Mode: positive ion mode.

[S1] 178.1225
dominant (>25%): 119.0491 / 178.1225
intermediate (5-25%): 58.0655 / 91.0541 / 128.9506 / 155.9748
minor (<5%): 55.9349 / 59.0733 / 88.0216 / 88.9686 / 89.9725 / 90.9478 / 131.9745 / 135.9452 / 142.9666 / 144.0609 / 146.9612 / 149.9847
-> Ion formula C11H16NO+; adduct and structure open. Estimated probability 1.00. Retention 3.1 min.
Peak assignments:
  58.0655 C3H8N+ loss of C8H8O
  91.0541 C7H7+ loss of C4H9NO
  119.0491 C8H7O+ loss of C3H9N
  178.1225 C11H16NO+ precursor
Possible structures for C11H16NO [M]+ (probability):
  (2-formylphenyl)methyl-trimethylazanium, C[N+](C)(C)Cc1ccccc1C=O 28%
  trimethyl(phenacyl)azanium, C[N+](C)(C)CC(=O)c1ccccc1 17%
  (3-formylphenyl)methyl-trimethylazanium, C[N+](C)(C)Cc1cccc(C=O)c1 11%
  (4-formylphenyl)methyl-trimethylazanium, C[N+](C)(C)Cc1ccc(C=O)cc1 7%
  not listed 37%

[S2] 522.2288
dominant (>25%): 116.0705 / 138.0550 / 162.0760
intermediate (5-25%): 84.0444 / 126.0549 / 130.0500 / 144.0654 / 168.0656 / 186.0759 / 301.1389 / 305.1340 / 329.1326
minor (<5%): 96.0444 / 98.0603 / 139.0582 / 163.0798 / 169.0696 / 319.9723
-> Likely formula C21H35N3O12 ([M+H]+, ion C21H36N3O12+). Estimated probability 0.99. Retention 1.3 min.
Peak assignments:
  84.0444 C4H6NO+
  116.0705 C5H10NO2+
  126.0549 C6H8NO2+
  130.0500 C5H8NO3+
  138.0550 C7H8NO2+
  144.0654 C6H10NO3+
  162.0760 C6H12NO4+
  168.0656 C8H10NO3+
  186.0759 C8H12NO4+
  301.1389 C13H21N2O6+
  305.1340 C12H21N2O7+
  329.1326 C14H21N2O7+ loss of C7H15NO5
Possible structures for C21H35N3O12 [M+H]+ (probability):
  COC(=O)CCC(NC(=O)C(C)NC(=O)C(C)OC1C(O)C(CO)OC(OC)C1NC(C)=O)C(=O)O (in silico) 14%
  CCOC(=O)C(CCC(=O)O)NC(=O)C(C)NC(=O)C(C)OC1C(O)C(CO)OC(O)C1NC(C)=O 13%
  COC(=O)CCC(NC(=O)C(C)NC(=O)C(C)OC1C(O)C(CO)OC(O)C1NC(C)=O)C(=O)OC 7%
  not listed 66%

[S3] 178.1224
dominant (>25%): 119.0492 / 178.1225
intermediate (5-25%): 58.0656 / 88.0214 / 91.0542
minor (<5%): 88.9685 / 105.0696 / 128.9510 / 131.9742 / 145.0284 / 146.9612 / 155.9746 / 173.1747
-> Ion formula C11H16NO+; adduct and structure open. Estimated probability 1.00. Retention 4.0 min.
Peak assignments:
  58.0656 C3H8N+ loss of C8H8O
  91.0542 C7H7+ loss of C4H9NO
  119.0492 C8H7O+ loss of C3H9N
  178.1225 C11H16NO+ precursor
Possible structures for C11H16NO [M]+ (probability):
  (3-formylphenyl)methyl-trimethylazanium, C[N+](C)(C)Cc1cccc(C=O)c1 34%
  (2-formylphenyl)methyl-trimethylazanium, C[N+](C)(C)Cc1ccccc1C=O 27%
  trimethyl(phenacyl)azanium, C[N+](C)(C)CC(=O)c1ccccc1 16%
  (4-formylphenyl)methyl-trimethylazanium, C[N+](C)(C)Cc1ccc(C=O)cc1 4%
  not listed 19%

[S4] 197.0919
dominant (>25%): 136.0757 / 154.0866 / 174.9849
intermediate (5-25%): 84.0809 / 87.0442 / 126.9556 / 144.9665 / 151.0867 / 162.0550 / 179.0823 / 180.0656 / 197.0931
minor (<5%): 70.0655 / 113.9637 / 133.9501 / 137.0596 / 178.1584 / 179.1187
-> Ion formula C9H13N2O3+; adduct and structure open. Estimated probability 0.98. Retention 0.9 min.
Peak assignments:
  70.0655 C4H8N+ loss of C5H5NO3
  84.0809 C5H10N+ loss of C4H3NO3
  87.0442 C4H7O2+ loss of C5H6N2O
  136.0757 C8H10NO+ loss of CH3NO2
  137.0596 C8H9O2+ loss of CH4N2O
  151.0867 C8H11N2O+ loss of CH2O2
  154.0866 C8H12NO2+ loss of HNCO
  162.0550 C9H8NO2+ loss of H2O + NH3
  179.0823 C9H11N2O2+ loss of H2O
  180.0656 C9H10NO3+ loss of NH3
  197.0931 C9H13N2O3+ precursor

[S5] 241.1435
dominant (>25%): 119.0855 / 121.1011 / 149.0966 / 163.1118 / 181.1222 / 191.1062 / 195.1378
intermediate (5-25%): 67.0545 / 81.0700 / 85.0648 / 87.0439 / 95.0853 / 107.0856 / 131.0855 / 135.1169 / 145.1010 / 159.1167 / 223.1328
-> Likely formula C13H20O4 ([M+H]+, ion C13H21O4+). Estimated probability 0.91. Retention 3.3 min.
Peak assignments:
  67.0545 C5H7+ loss of C8H14O4
  81.0700 C6H9+ loss of C7H12O4
  85.0648 C5H9O+ loss of C8H12O3
  87.0439 C4H7O2+ loss of C9H14O2
  95.0853 C7H11+ loss of C6H10O4
  107.0856 C8H11+ loss of C5H10O4
  119.0855 C9H11+ loss of C4H10O4
  121.1011 C9H13+ loss of C4H8O4
  131.0855 C10H11+ loss of C3H10O4
  135.1169 C10H15+ loss of C3H6O4
  145.1010 C11H13+ loss of C2H8O4
  149.0966 C10H13O+ loss of C3H8O3
  159.1167 C12H15+ loss of CH6O4
  163.1118 C11H15O+ loss of C2H6O3
  181.1222 C11H17O2+ loss of C2H4O2
  191.1062 C12H15O2+ loss of CH6O2
  195.1378 C12H19O2+ loss of CH2O2
  223.1328 C13H19O3+ loss of H2O

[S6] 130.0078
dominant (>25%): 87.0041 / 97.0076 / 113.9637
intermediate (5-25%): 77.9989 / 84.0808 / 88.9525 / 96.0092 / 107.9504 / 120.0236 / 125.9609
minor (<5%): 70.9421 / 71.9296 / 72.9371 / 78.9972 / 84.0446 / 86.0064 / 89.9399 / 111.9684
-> Not annotated. Retention 1.1 min.

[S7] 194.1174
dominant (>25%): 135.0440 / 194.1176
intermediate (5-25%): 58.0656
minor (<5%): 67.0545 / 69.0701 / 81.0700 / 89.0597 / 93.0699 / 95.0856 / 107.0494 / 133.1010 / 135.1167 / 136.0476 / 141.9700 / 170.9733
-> Ion formula C11H16NO2+; adduct and structure open. Estimated probability 1.00. Retention 3.1 min.
Peak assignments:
  58.0656 C3H8N+ loss of C8H8O2
  81.0700 C6H9+ loss of C5H7NO2
  107.0494 C7H7O+ loss of C4H9NO
  135.0440 C8H7O2+ loss of C3H9N
  194.1176 C11H16NO2+ precursor
Possible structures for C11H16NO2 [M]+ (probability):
  (4-carboxyphenyl)methyl-trimethylazanium, C[N+](C)(C)Cc1ccc(C(=O)O)cc1 30%
  not listed 70%

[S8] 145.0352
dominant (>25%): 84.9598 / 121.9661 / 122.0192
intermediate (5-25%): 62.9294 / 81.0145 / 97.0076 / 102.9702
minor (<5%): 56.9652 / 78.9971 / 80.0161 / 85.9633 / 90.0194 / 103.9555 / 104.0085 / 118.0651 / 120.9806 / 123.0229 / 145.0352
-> No confident match or formula. Retention 3.0 min.

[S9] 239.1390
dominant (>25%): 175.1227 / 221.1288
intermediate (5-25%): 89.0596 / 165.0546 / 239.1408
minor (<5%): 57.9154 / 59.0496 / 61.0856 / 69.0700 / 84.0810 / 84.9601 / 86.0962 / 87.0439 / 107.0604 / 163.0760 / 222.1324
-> Likely formula C12H18N2O3 ([M+H]+, ion C12H19N2O3+). Likely class: Carboxylic acids and derivatives. Estimated probability 0.93. Retention 2.1 min.
Peak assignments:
  84.0810 C5H10N+ loss of C7H9NO3
  163.0760 C10H11O2+ loss of C2H8N2O
  165.0546 C9H9O3+ loss of C3H10N2
  175.1227 C11H15N2+ loss of CH2O2 + H2O
  221.1288 C12H17N2O2+ loss of H2O
  239.1408 C12H19N2O3+ precursor

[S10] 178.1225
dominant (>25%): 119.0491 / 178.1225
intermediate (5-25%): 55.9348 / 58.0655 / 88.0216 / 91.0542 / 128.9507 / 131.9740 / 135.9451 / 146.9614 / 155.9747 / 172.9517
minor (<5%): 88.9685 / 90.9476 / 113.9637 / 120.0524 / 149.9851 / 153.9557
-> Ion formula C11H16NO+; adduct and structure open. Estimated probability 1.00. Retention 1.8 min.
Peak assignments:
  58.0655 C3H8N+ loss of C8H8O
  91.0542 C7H7+ loss of C4H9NO
  119.0491 C8H7O+ loss of C3H9N
  178.1225 C11H16NO+ precursor
Possible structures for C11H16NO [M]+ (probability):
  (2-formylphenyl)methyl-trimethylazanium, C[N+](C)(C)Cc1ccccc1C=O 28%
  trimethyl(phenacyl)azanium, C[N+](C)(C)CC(=O)c1ccccc1 17%
  (3-formylphenyl)methyl-trimethylazanium, C[N+](C)(C)Cc1cccc(C=O)c1 11%
  (4-formylphenyl)methyl-trimethylazanium, C[N+](C)(C)Cc1ccc(C=O)cc1 7%
  not listed 37%

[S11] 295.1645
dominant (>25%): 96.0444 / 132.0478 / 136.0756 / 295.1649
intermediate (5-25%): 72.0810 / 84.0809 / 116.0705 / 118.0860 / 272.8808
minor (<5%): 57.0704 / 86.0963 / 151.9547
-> Ion formula C15H23N2O4+; adduct and structure open. Likely class: Carboxylic acids and derivatives. Estimated probability 0.99. Retention 2.0 min.
Peak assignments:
  57.0704 C4H9+
  72.0810 C4H10N+
  84.0809 C5H10N+
  86.0963 C5H12N+
  96.0444 C5H6NO+ loss of C10H17NO3
  116.0705 C5H10NO2+ loss of C10H13NO2
  118.0860 C5H12NO2+ loss of C10H11NO2
  136.0756 C8H10NO+ loss of C7H13NO3
  295.1649 C15H23N2O4+ precursor

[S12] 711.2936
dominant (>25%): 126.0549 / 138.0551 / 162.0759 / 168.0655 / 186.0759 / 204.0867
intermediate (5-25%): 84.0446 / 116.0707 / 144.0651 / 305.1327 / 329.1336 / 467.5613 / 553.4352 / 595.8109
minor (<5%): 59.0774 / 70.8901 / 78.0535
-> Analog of (NAG)(NAM)-Ae (CC(=O)NC1C(OC2C(CO)OC(O)C(NC(C)=O)C2OC(C)C(=O)NC(C)C(=O)NC(CCC(=O)O)C(=O)O)OC(CO)C(O)C1O); mass difference +14.0157, +CH2. (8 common, 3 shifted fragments) So [M+H]+ of C28H46N4O17. The formula is firmer than the structure. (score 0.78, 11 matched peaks). Retention 1.3 min.
Peak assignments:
  84.0446 C4H6NO+
  116.0707 C5H10NO2+
  126.0549 C6H8NO2+
  138.0551 C7H8NO2+
  144.0651 C6H10NO3+
  162.0759 C6H12NO4+
  168.0655 C8H10NO3+
  186.0759 C8H12NO4+
  204.0867 C8H14NO5+

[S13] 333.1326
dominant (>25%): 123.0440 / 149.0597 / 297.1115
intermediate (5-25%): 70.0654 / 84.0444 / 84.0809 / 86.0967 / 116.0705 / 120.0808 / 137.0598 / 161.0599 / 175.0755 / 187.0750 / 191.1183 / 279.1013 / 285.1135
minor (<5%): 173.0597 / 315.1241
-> Ion formula C18H21O6+; adduct and structure open. Estimated probability 0.98. Retention 2.4 min.
Peak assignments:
  123.0440 C7H7O2+
  137.0598 C8H9O2+ loss of C10H12O4
  149.0597 C9H9O2+ loss of C9H12O4
  161.0599 C10H9O2+ loss of C8H12O4
  175.0755 C11H11O2+ loss of C7H10O4
  187.0750 C12H11O2+ loss of C6H10O4
  279.1013 C18H15O3+ loss of 3 H2O
  285.1135 C17H17O4+ loss of CH4O2
  297.1115 C18H17O4+ loss of 2 H2O

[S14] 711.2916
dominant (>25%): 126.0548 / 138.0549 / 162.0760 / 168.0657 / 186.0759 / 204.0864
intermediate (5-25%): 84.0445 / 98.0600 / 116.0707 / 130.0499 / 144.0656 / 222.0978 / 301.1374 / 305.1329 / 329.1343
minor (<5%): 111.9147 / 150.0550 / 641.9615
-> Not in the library, but it fragments like (NAG)(NAM)-Ae (CC(=O)NC1C(OC2C(CO)OC(O)C(NC(C)=O)C2OC(C)C(=O)NC(C)C(=O)NC(CCC(=O)O)C(=O)O)OC(CO)C(O)C1O) offset by +14.0157 = +CH2. 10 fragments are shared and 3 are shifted. Likely C28H46N4O17, observed as [M+H]+. Suggests one more CH2 (methylated form or homolog). The link is tentative. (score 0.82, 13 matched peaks). Retention 1.5 min.
Peak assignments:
  84.0445 C4H6NO+
  98.0600 C5H8NO+
  116.0707 C5H10NO2+
  126.0548 C6H8NO2+
  130.0499 C5H8NO3+
  138.0549 C7H8NO2+
  144.0656 C6H10NO3+
  162.0760 C6H12NO4+
  168.0657 C8H10NO3+
  186.0759 C8H12NO4+
  204.0864 C8H14NO5+

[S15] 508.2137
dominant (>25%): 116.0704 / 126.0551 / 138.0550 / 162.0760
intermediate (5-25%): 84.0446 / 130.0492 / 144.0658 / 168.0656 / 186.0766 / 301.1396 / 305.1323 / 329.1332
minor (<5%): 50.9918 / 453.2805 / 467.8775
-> Likely formula C20H33N3O12 ([M+H]+, ion C20H34N3O12+). Estimated probability 1.00. Retention 1.2 min.
Peak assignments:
  84.0446 C4H6NO+
  116.0704 C5H10NO2+
  126.0551 C6H8NO2+
  130.0492 C5H8NO3+
  138.0550 C7H8NO2+
  144.0658 C6H10NO3+
  162.0760 C6H12NO4+
  168.0656 C8H10NO3+
  186.0766 C8H12NO4+
  301.1396 C13H21N2O6+
  329.1332 C14H21N2O7+ loss of C6H13NO5
Possible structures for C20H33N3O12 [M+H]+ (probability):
  COC(=O)CCC(NC(=O)C(C)NC(=O)C(C)OC1C(O)C(CO)OC(O)C1NC(C)=O)C(=O)O (in silico) 19%
  COC(=O)C(CCC(=O)O)NC(=O)C(C)NC(=O)C(C)OC1C(O)C(CO)OC(O)C1NC(C)=O 13%
  not listed 68%

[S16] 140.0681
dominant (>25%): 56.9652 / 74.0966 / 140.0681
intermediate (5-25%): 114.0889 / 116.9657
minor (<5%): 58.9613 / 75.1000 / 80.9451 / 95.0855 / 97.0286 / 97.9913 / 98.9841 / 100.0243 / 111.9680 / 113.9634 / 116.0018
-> No confident match or formula. Retention 3.2 min.

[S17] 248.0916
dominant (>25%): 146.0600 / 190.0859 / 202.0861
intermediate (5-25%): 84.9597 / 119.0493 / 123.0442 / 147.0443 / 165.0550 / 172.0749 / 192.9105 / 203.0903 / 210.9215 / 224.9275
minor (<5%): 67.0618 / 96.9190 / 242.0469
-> Likely formula C13H13NO4 ([M+H]+, ion C13H14NO4+). Estimated probability 0.93. Retention 1.3 min.
Peak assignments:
  119.0493 C8H7O+ loss of C5H7NO3
  123.0442 C7H7O2+ loss of C6H7NO2
  146.0600 C9H8NO+ loss of C4H6O3
  147.0443 C9H7O2+ loss of C4H7NO2
  165.0550 C9H9O3+ loss of C4H5NO
  172.0749 C11H10NO+ loss of C2H4O3
  190.0859 C11H12NO2+ loss of C2H2O2
  202.0861 C12H12NO2+ loss of CH2O2
Possible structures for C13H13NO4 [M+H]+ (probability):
  2-(but-2-ynoylamino)-3-(4-hydroxyphenyl)propanoic acid, CC#CC(=O)NC(Cc1ccc(O)cc1)C(=O)O 40%
  not listed 60%

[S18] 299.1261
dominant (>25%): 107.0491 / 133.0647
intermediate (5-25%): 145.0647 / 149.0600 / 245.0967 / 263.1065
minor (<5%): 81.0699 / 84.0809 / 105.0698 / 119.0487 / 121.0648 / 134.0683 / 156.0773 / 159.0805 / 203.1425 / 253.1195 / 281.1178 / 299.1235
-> C18H18O4, seen as [M+H]+. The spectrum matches Enterolactone, C(c1cccc(O)c1)C1COC(=O)C1Cc1cccc(O)c1 (MSI level 2). Belongs to Furanoid lignans. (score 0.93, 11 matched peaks). Retention 3.6 min.
Peak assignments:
  105.0698 C8H9+ loss of C10H10O4
  107.0491 C7H7O+ from *Cc1cccc(O)c1
  119.0487 C8H7O+ loss of C10H12O3
  121.0648 C8H9O+ loss of C10H10O3
  133.0647 C9H9O+ loss of C9H10O3
  145.0647 C10H9O+ loss of C8H10O3
  149.0600 C9H9O2+ loss of C9H10O2
  159.0805 C11H11O+ loss of C7H8O3
  245.0967 C18H13O+ loss of 3 H2O
  263.1065 C18H15O2+ loss of 2 H2O
  281.1178 C18H17O3+ loss of H2O

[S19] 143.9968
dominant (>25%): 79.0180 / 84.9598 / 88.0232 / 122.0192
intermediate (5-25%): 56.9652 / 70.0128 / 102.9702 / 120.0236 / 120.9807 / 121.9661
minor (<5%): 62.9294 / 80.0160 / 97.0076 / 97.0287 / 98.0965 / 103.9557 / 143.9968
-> Unknown. Retention 2.8 min.

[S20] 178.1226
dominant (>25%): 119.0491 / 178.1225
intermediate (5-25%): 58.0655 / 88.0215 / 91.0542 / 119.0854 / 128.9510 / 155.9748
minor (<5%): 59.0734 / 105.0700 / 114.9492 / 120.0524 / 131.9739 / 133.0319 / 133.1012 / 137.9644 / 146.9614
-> Ion formula C11H16NO+; adduct and structure open. Estimated probability 1.00. Retention 3.4 min.
Peak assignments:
  58.0655 C3H8N+ loss of C8H8O
  91.0542 C7H7+ loss of C4H9NO
  119.0491 C8H7O+ loss of C3H9N
  119.0854 C9H11+ loss of C2H5NO
  133.1012 C10H13+ loss of CH3NO
  178.1225 C11H16NO+ precursor
Possible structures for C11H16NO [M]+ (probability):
  (3-formylphenyl)methyl-trimethylazanium, C[N+](C)(C)Cc1cccc(C=O)c1 8%
  (2-formylphenyl)methyl-trimethylazanium, C[N+](C)(C)Cc1ccccc1C=O 5%
  not listed 87%

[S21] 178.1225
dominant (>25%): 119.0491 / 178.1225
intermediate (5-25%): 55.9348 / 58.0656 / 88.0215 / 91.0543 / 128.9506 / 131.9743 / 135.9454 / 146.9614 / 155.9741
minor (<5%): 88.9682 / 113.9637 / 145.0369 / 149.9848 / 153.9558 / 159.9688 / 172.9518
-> Ion formula C11H16NO+; adduct and structure open. Possibly formed in the source. Estimated probability 1.00. Retention 1.6 min.
Peak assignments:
  58.0656 C3H8N+ loss of C8H8O
  91.0543 C7H7+ loss of C4H9NO
  119.0491 C8H7O+ loss of C3H9N
  178.1225 C11H16NO+ precursor

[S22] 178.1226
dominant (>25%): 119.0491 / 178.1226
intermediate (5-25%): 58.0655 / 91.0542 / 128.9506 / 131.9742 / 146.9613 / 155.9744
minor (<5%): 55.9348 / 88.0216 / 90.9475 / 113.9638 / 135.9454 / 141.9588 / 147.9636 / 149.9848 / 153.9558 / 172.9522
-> Ion formula C11H16NO+; adduct and structure open. Estimated probability 1.00. Retention 2.1 min.
Peak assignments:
  58.0655 C3H8N+ loss of C8H8O
  91.0542 C7H7+ loss of C4H9NO
  119.0491 C8H7O+ loss of C3H9N
  178.1226 C11H16NO+ precursor
Possible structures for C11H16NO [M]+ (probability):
  (2-formylphenyl)methyl-trimethylazanium, C[N+](C)(C)Cc1ccccc1C=O 14%
  trimethyl(phenacyl)azanium, C[N+](C)(C)CC(=O)c1ccccc1 14%
  (3-formylphenyl)methyl-trimethylazanium, C[N+](C)(C)Cc1cccc(C=O)c1 11%
  (4-formylphenyl)methyl-trimethylazanium, C[N+](C)(C)Cc1ccc(C=O)cc1 7%
  not listed 54%

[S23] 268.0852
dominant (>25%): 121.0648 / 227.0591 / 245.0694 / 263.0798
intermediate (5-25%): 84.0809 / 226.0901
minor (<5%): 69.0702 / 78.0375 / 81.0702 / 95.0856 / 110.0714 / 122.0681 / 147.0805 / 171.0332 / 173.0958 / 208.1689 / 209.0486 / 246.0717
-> Unknown. Retention 3.3 min.

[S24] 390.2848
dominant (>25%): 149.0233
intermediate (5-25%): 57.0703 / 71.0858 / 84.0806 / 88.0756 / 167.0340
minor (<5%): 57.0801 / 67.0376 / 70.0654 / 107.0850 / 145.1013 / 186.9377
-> Ion formula C20H40NO6+; adduct and structure open. This ion alone may not settle the call. Estimated probability 0.94. Retention 3.6 min.
Peak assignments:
  57.0703 C4H9+
  71.0858 C5H11+
  84.0806 C5H10N+
  88.0756 C4H10NO+
  149.0233 C8H5O3+
  167.0340 C8H7O4+

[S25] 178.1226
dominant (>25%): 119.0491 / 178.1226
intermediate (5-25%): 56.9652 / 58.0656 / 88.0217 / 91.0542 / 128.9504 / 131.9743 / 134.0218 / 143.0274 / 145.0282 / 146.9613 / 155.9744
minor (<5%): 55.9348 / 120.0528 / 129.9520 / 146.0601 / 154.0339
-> Likely formula C11H15NO ([M+H]+, ion C11H16NO+). Estimated probability 0.95. Retention 2.3 min.
Peak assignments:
  58.0656 C3H8N+ loss of C8H8O
  91.0542 C7H7+ loss of C4H9NO
  119.0491 C8H7O+ loss of C3H9N
  178.1226 C11H16NO+ precursor

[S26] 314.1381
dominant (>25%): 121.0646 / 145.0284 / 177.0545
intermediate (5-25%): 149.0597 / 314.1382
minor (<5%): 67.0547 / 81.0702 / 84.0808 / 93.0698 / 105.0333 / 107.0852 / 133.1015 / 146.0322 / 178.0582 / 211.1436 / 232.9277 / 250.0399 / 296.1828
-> feruloyltyramine, C18H19NO4, [M+H]+, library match (level 2). SMILES COc1cc(C=CC(=O)NCCc2ccc(O)cc2)ccc1O. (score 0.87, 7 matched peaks). Retention 3.5 min.
Peak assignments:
  93.0698 C7H9+
  121.0646 C8H9O+ from *CCc1ccc(O)cc1
  145.0284 C9H5O2+ loss of C9H15NO2
  177.0545 C10H9O3+ feruloyl acylium
  314.1382 C18H20NO4+ precursor

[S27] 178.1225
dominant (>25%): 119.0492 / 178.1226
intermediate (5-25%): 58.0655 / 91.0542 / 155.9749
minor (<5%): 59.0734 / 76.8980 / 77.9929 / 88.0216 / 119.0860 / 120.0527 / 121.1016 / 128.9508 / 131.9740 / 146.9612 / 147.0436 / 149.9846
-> Ion formula C11H16NO+; adduct and structure open. Estimated probability 1.00. Retention 3.8 min.
Peak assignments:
  58.0655 C3H8N+ loss of C8H8O
  91.0542 C7H7+ loss of C4H9NO
  119.0492 C8H7O+ loss of C3H9N
  178.1226 C11H16NO+ precursor
Possible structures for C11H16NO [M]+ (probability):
  (3-formylphenyl)methyl-trimethylazanium, C[N+](C)(C)Cc1cccc(C=O)c1 34%
  (2-formylphenyl)methyl-trimethylazanium, C[N+](C)(C)Cc1ccccc1C=O 27%
  trimethyl(phenacyl)azanium, C[N+](C)(C)CC(=O)c1ccccc1 16%
  (4-formylphenyl)methyl-trimethylazanium, C[N+](C)(C)Cc1ccc(C=O)cc1 4%
  not listed 19%

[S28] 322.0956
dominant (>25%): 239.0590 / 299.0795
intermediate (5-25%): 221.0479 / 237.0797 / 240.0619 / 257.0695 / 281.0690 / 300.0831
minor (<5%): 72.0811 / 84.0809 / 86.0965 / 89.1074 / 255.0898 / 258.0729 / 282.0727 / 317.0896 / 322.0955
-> Unknown. Retention 2.7 min.

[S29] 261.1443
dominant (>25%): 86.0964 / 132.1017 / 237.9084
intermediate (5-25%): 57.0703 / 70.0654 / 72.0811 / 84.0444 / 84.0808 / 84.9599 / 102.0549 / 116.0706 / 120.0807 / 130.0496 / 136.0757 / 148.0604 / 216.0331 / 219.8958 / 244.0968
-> Likely formula C11H20N2O5 ([M+H]+, ion C11H21N2O5+). Likely class: Carboxylic acids and derivatives. Estimated probability 0.96. Retention 0.9 min.
Peak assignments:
  57.0703 C4H9+
  70.0654 C4H8N+ loss of C7H13NO5
  72.0811 C4H10N+ loss of C7H11NO5
  84.0444 C4H6NO+ loss of C7H15NO4
  84.0808 C5H10N+ loss of C6H11NO5
  86.0964 C5H12N+ loss of C6H9NO5
  102.0549 C4H8NO2+ loss of C7H13NO3
  116.0706 C5H10NO2+ loss of C6H11NO3
  120.0807 C8H10N+ loss of C3H11NO5
  130.0496 C5H8NO3+ loss of C6H13NO2
  132.1017 C6H14NO2+ loss of C5H7NO3
  136.0757 C8H10NO+ loss of C3H11NO4
  148.0604 C5H10NO4+ loss of C6H11NO
Possible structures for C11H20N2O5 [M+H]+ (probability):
  Leu-Glu, CC(C)CC(N)C(=O)NC(CCC(=O)O)C(=O)O 20%
  not listed 80%

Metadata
Species: Mus musculus
Instrument: Q Exactive
Preparation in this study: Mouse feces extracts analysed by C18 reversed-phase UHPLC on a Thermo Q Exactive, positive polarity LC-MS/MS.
This injection: genotype: Fpr1 knockout; material: feces; medium: normal chow diet
Data set: SEED - Fpr1
Tags: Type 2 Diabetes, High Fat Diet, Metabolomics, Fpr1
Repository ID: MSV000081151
